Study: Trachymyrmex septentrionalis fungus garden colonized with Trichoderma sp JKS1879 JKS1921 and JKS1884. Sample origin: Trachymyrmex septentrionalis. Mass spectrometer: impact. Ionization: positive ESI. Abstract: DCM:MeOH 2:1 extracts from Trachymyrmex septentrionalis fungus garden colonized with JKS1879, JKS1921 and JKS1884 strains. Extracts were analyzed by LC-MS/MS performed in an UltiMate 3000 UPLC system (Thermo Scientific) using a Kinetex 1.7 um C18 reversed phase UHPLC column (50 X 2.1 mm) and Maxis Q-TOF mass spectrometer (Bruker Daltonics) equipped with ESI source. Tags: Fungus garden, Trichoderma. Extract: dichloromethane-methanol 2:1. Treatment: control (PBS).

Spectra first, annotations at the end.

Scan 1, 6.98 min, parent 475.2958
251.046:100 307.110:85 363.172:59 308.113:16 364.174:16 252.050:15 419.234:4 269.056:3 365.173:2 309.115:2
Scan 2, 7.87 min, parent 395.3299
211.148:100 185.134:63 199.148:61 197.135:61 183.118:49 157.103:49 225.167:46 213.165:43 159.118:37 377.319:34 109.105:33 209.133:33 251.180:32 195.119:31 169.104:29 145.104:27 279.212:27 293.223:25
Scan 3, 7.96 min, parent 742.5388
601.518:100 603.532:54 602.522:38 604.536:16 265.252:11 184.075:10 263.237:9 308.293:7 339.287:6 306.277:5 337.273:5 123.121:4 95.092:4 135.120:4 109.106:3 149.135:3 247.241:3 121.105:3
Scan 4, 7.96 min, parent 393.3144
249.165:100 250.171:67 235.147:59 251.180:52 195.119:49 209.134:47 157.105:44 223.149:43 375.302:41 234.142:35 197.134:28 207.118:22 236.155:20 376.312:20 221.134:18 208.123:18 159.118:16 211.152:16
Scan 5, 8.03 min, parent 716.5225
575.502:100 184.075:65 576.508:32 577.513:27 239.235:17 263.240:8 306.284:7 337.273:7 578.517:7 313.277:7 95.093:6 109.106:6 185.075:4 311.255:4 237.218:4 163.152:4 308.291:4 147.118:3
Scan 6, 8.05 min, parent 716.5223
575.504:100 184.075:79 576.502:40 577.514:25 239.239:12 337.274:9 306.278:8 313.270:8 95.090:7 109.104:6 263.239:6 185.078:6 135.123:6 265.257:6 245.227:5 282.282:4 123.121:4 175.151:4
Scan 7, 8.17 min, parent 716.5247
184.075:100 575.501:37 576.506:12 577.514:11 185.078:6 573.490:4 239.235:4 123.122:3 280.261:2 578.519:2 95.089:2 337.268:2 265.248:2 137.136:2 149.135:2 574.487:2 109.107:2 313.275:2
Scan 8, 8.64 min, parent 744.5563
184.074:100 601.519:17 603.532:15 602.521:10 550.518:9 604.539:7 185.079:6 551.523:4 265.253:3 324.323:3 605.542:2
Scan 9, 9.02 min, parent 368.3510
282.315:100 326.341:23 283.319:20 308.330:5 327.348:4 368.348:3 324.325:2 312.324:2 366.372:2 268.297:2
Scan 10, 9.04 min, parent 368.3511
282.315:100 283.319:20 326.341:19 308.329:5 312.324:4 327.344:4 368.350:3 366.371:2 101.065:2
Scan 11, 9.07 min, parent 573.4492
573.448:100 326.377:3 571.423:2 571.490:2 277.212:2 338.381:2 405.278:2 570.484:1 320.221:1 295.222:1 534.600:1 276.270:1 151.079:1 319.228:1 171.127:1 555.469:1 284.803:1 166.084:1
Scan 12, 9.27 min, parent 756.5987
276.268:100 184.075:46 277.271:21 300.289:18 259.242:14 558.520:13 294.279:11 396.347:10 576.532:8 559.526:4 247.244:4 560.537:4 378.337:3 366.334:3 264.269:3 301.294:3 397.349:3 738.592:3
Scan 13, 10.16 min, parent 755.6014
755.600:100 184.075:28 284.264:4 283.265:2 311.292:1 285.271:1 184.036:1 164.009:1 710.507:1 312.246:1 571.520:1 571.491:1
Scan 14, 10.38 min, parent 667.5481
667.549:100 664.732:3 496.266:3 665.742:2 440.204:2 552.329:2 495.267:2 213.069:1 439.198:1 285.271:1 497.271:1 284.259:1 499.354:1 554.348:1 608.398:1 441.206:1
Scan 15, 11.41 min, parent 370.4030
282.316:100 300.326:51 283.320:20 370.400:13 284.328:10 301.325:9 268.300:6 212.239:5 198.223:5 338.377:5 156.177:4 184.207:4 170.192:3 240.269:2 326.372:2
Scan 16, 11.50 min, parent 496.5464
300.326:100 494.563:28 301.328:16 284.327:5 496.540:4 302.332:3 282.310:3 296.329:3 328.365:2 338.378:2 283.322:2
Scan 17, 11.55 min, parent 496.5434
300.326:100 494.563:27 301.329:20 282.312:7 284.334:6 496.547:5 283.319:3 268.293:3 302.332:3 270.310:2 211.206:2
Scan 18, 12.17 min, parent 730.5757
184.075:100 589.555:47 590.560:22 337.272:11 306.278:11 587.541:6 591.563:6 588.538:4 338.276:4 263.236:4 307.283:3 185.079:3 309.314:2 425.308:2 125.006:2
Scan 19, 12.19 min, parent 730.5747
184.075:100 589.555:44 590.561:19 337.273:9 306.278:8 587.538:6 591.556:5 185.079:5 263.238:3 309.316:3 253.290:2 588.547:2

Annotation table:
1 (475.2958): Ion C28H44O4P+, likely [M+H]+ of C28H43O4P; structure open. Class: Organic phosphoric acids and derivatives.
Fragment ions: 363.172 C20H28O4P+ (loss of C8H16); 307.110 C16H20O4P+ (loss of C12H24); 251.046 C12H12O4P+
Candidates for C28H43O4P [M+H]+, with the chance of each: bis(2,4-ditert-butylphenyl) hydrogen phosphate, CC(C)(C)c1ccc(OP(=O)(O)Oc2ccc(C(C)(C)C)cc2C(C)(C)C)c(C(C)(C)C)c1, p=30%; bis(2,6-ditert-butylphenyl) hydrogen phosphate, CC(C)(C)c1cccc(C(C)(C)C)c1OP(=O)(O)Oc1c(C(C)(C)C)cccc1C(C)(C)C, p=7%; CC(C)(C)CC(C)(C)c1ccc(OP(=O)(O)Oc2ccc(C(C)(C)CC(C)(C)C)cc2)cc1, p=4%; bis(3,5-ditert-butylphenyl) hydrogen phosphate, CC(C)(C)c1cc(OP(=O)(O)Oc2cc(C(C)(C)C)cc(C(C)(C)C)c2)cc(C(C)(C)C)c1, p=3%; other, p=56%
2 (395.3299): Composition C28H43O+; not identified further. Class: Steroids and steroid derivatives.
Fragment ions: 279.212 C21H27+ (loss of C7H16O); 251.180 C19H23+ (loss of C9H20O); 225.167 C17H21+ (loss of C11H22O); 213.165 C16H21+ (loss of C12H22O); 211.148 C16H19+ (loss of C12H24O); 209.133 C16H17+ (loss of C12H26O); 199.148 C15H19+ (loss of C13H24O); 197.135 C15H17+ (loss of C13H26O); 195.119 C15H15+; 185.134 C14H17+; 183.118 C14H15+; 159.118 C12H15+; 157.103 C12H13+
3 (742.5388): Composition C41H77NO8P+; not identified further. Class: Glycerophospholipids.
Fragment ions: 337.273 C21H37O3+; 265.252 C18H33O+; 263.237 C18H31O+
4 (393.3144): Tentative composition C28H41O+.
Fragment ions: 251.180 C19H23+ (loss of C9H18O); 249.165 C19H21+ (loss of C9H20O); 235.147 C18H19+ (loss of C10H22O); 223.149 C17H19+ (loss of C11H22O); 221.134 C17H17+ (loss of C11H24O); 209.134 C16H17+ (loss of C12H24O); 207.118 C16H15+ (loss of C12H26O); 197.134 C15H17+ (loss of C13H24O); 195.119 C15H15+ (loss of C13H26O); 159.118 C12H15+
5 (716.5225): Composition C39H75NO8P+; not identified further. Class: Glycerophospholipids.
Fragment ions: 337.273 C21H37O3+; 313.277 C19H37O3+; 263.240 C18H31O+
6 (716.5223): Composition C39H75NO8P+; not identified further. Class: Glycerophospholipids.
Fragment ions: 576.502 C36H66NO4+ (loss of C3H9O4P); 575.504 C37H67O4+ (loss of C2H8NO4P); 337.274 C21H37O3+; 263.239 C18H31O+; 245.227 C18H29+; 239.239 C16H31O+; 184.075 C5H15NO4P+
7 (716.5247): Composition C39H75NO8P+; not identified further. Class: Glycerophospholipids.
Fragment ions: 573.490 C37H65O4+ (loss of C2H10NO4P); 184.075 C5H15NO4P+
8 (744.5563): Composition C41H79NO8P+; not identified further. Class: Glycerophospholipids.
Fragment ions: 602.521 C38H68NO4+ (loss of C3H11O4P); 184.074 C5H15NO4P+
9 (368.3510): Composition C23H46NO2+; not identified further.
Fragment ions: 326.341 C21H44NO+ (loss of C2H2O); 282.315 C19H40N+ (loss of C4H6O2)
10 (368.3511): Composition C23H46NO2+; not identified further.
Fragment ions: 368.350 C23H46NO2+ (precursor); 326.341 C21H44NO+ (loss of C2H2O); 282.315 C19H40N+ (loss of C4H6O2)
11 (573.4492): Unknown.
12 (756.5987): Unassigned.
13 (755.6014): [M+H]+ of SM 38:3;O2, C43H83N2O6P (rule-based lipid annotation).
Fragment ions: 283.265 C18H35O2+; 184.075 C5H15NO4P+
14 (667.5481): Not annotated.
15 (370.4030): Composition C24H52NO+; not identified further. Class: Organonitrogen compounds.
Fragment ions: 338.377 C23H48N+ (loss of CH4O); 300.326 C19H42NO+ (loss of C5H10); 282.316 C19H40N+ (loss of C5H12O); 268.300 C18H38N+ (loss of C6H14O); 212.239 C14H30N+ (loss of C10H22O); 198.223 C13H28N+ (loss of C11H24O)
16 (496.5464): Composition C33H70NO+; not identified further.
Fragment ions: 300.326 C19H42NO+ (loss of C14H28)
17 (496.5434): Composition C33H70NO+; not identified further.
Fragment ions: 496.547 C33H70NO+ (precursor); 300.326 C19H42NO+ (loss of C14H28); 284.334 C19H42N+
18 (730.5757): Composition C41H81NO7P+; not identified further. Class: Glycerophospholipids.
Fragment ions: 589.555 C39H73O3+ (loss of C2H8NO4P); 588.538 C38H70NO3+ (loss of C3H11O4P); 587.541 C39H71O3+ (loss of C2H10NO4P)
19 (730.5747): Composition C41H81NO7P+; not identified further. Class: Glycerophospholipids.
